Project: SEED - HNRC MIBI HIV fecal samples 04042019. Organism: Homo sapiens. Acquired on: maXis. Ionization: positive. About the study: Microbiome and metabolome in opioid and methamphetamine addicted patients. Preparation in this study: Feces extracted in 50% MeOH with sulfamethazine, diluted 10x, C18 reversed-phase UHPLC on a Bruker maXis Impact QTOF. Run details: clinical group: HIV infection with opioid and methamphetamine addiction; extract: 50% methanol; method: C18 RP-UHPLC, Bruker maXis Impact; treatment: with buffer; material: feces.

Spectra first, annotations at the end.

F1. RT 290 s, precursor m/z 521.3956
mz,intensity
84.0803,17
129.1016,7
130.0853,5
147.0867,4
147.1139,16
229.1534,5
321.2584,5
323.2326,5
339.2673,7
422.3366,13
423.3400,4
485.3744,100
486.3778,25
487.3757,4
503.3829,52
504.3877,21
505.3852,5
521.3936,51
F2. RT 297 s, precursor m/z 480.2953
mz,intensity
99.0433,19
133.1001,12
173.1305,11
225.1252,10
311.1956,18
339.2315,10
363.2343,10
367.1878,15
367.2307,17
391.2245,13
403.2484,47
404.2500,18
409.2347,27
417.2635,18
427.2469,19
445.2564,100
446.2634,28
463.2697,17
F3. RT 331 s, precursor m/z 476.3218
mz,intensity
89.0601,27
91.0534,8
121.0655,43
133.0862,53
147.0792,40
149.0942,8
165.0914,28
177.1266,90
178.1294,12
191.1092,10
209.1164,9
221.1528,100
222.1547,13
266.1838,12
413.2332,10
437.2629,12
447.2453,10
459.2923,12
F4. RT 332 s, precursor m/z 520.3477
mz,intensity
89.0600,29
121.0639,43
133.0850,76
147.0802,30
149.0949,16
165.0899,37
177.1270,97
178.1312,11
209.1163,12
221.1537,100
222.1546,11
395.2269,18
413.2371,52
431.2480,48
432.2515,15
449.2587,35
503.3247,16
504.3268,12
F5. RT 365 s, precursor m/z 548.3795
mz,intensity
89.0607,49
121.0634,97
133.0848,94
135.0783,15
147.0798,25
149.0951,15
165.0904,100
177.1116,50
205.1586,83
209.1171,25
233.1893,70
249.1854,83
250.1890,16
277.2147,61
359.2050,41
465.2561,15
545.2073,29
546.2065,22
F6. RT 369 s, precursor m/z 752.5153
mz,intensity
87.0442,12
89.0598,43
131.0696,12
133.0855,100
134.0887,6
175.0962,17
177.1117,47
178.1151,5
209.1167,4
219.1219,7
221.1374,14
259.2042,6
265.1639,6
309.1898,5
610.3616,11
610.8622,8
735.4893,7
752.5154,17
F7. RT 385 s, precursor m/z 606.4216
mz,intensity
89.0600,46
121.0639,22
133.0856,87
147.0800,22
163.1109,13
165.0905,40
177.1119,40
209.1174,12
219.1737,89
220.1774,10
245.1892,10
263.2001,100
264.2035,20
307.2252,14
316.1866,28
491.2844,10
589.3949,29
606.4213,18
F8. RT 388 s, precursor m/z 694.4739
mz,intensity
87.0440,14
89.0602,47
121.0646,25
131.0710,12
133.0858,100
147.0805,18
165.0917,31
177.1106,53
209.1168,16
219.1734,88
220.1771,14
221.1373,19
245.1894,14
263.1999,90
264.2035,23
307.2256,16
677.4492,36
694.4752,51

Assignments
F1 (521.3956): [M+H]+ of C30H52N2O5: Lys-DCA, CC(CCC(=O)NC(CCCCN)C(=O)O)C1CCC2C3CCC4CC(O)CCC4(C)C3CC(O)C12C, or an isomer much like it.
Chance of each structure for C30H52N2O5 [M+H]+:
- Lys-DCA, CC(CCC(=O)NC(CCCCN)C(=O)O)C1CCC2C3CCC4CC(O)CCC4(C)C3CC(O)C12C, p=0.15
- CC(CCC(=O)NCCCCC(N)C(=O)O)C1CCC2C3CCC4CC(O)CCC4(C)C3CC(O)C12C, p=0.03
- other, p=0.82
Assigned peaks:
- 521.3936: precursor
- 503.3829: C30H51N2O4+ (loss of H2O)
- 485.3744: C30H49N2O3+ (loss of 2 H2O)
- 422.3366: C26H46O4+•
- 323.2326: C18H31N2O3+
- 229.1534: C11H21N2O3+
- 130.0853: C6H12NO2+
- 129.1016: C6H13N2O+
- 84.0803: C5H10N+
F2 (480.2953): C26H42NO7+; most likely C26H38O7 as [M+NH4]+. No structure assigned.
Assigned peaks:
- 463.2697: C26H39O7+ (loss of NH3)
- 446.2634: C26H38O6+•
- 445.2564: C26H37O6+ (loss of H2O + NH3)
- 427.2469: C26H35O5+ (loss of 2 H2O + NH3)
- 417.2635: C25H37O5+ (loss of CH5NO2)
- 409.2347: C26H33O4+ (loss of H9NO3)
- 403.2484: C24H35O5+ (loss of C2H7NO2)
- 391.2245: C26H31O3+ (loss of H11NO4)
- 367.1878: C23H27O4+
- 339.2315: C23H31O2+
- 133.1001: C10H13+
- 99.0433: C5H7O2+
F3 (476.3218): C24H46NO8+; most likely C24H42O8 as [M+NH4]+. No structure assigned. Confidence 0.95.
Chance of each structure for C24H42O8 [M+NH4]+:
- CC(C)(C)c1ccc(OCCOCCOCCOCCOCCOCCOCCO)cc1 (in silico), p=0.20
- other, p=0.80
Assigned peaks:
- 459.2923: C24H43O8+ (loss of NH3)
- 221.1528: C14H21O2+
- 209.1164: C12H17O3+
- 177.1266: C12H17O+
- 165.0914: C10H13O2+
- 147.0792: C10H11O+
- 133.0862: C6H13O3+
- 91.0534: C7H7+
- 89.0601: C4H9O2+
F4 (520.3477): The ion is C26H50NO9+. Confidence 0.93.
Assigned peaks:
- 431.2480: C21H37NO8+•
- 395.2269: C18H35O9+
- 221.1537: C14H21O2+
- 209.1163: C12H17O3+
- 177.1270: C12H17O+
- 165.0899: C10H13O2+
- 149.0949: C10H13O+
- 147.0802: C10H11O+
- 133.0850: C6H13O3+
- 121.0639: C8H9O+
- 89.0600: C4H9O2+
F5 (548.3795): C28H54NO9+; most likely C28H50O9 as [M+NH4]+. No structure assigned. Confidence 0.99.
Assigned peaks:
- 359.2050: C18H31O7+
- 277.2147: C18H29O2+
- 249.1854: C16H25O2+
- 233.1893: C16H25O+
- 209.1171: C12H17O3+
- 205.1586: C14H21O+
- 177.1116: C8H17O4+
- 165.0904: C10H13O2+
- 149.0951: C10H13O+
- 147.0798: C10H11O+
- 133.0848: C6H13O3+
- 121.0634: C8H9O+
F6 (752.5153): C38H74NO13+; most likely C38H70O13 as [M+NH4]+. No structure assigned. Confidence 0.92.
Chance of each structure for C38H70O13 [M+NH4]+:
- CC(C)(C)CC(C)(C)c1ccc(OCCOCCOCCOCCOCCOCCOCCOCCOCCOCCOCCOCCO)cc1, p=0.48
- CCCCCCCCc1ccc(OCCOCCOCCOCCOCCOCCOCCOCCOCCOCCOCCOCCO)cc1, p=0.07
- other, p=0.45
Assigned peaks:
- 752.5154: precursor
- 735.4893: C38H71O13+ (loss of NH3)
- 309.1898: C14H29O7+
- 265.1639: C12H25O6+
- 259.2042: C18H27O+
- 221.1374: C10H21O5+
- 219.1219: C10H19O5+
- 209.1167: C12H17O3+
- 177.1117: C8H17O4+
- 175.0962: C8H15O4+
- 133.0855: C6H13O3+
- 131.0696: C6H11O3+
- 89.0598: C4H9O2+
- 87.0442: C4H7O2+
F7 (606.4216): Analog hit: Nonoxynol-9 | CCCCCCCCCc1ccc(OCCOCCOCCOCCOCCOCCOCCOCCOCCO)cc1 | [M+NH4]+ | delta -28.0313 | -C2H4. Likely C31H56O10, observed as [M+NH4]+. The scaffold is a hypothesis.
Assigned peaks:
- 606.4213: precursor
- 589.3949: C31H57O10+ (loss of NH3)
- 491.2844: C24H43O10+
- 307.2252: C19H31O3+
- 263.2001: C17H27O2+
- 245.1892: C17H25O+
- 219.1737: C15H23O+
- 209.1174: C12H17O3+
- 177.1119: C8H17O4+
- 165.0905: C10H13O2+
- 163.1109: C11H15O+
- 147.0800: C10H11O+
- 133.0856: C6H13O3+
- 121.0639: C8H9O+
- 89.0600: C4H9O2+
F8 (694.4739): C35H68NO12+; most likely C35H64O12 as [M+NH4]+. No structure assigned. Confidence 0.96.
Assigned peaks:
- 694.4752: precursor
- 307.2256: C19H31O3+
- 263.1999: C17H27O2+
- 245.1894: C17H25O+
- 221.1373: C10H21O5+
- 219.1734: C15H23O+
- 209.1168: C12H17O3+
- 177.1106: C8H17O4+
- 147.0805: C10H11O+
- 133.0858: C6H13O3+
- 121.0646: C8H9O+
- 89.0602: C4H9O2+
- 87.0440: C4H7O2+
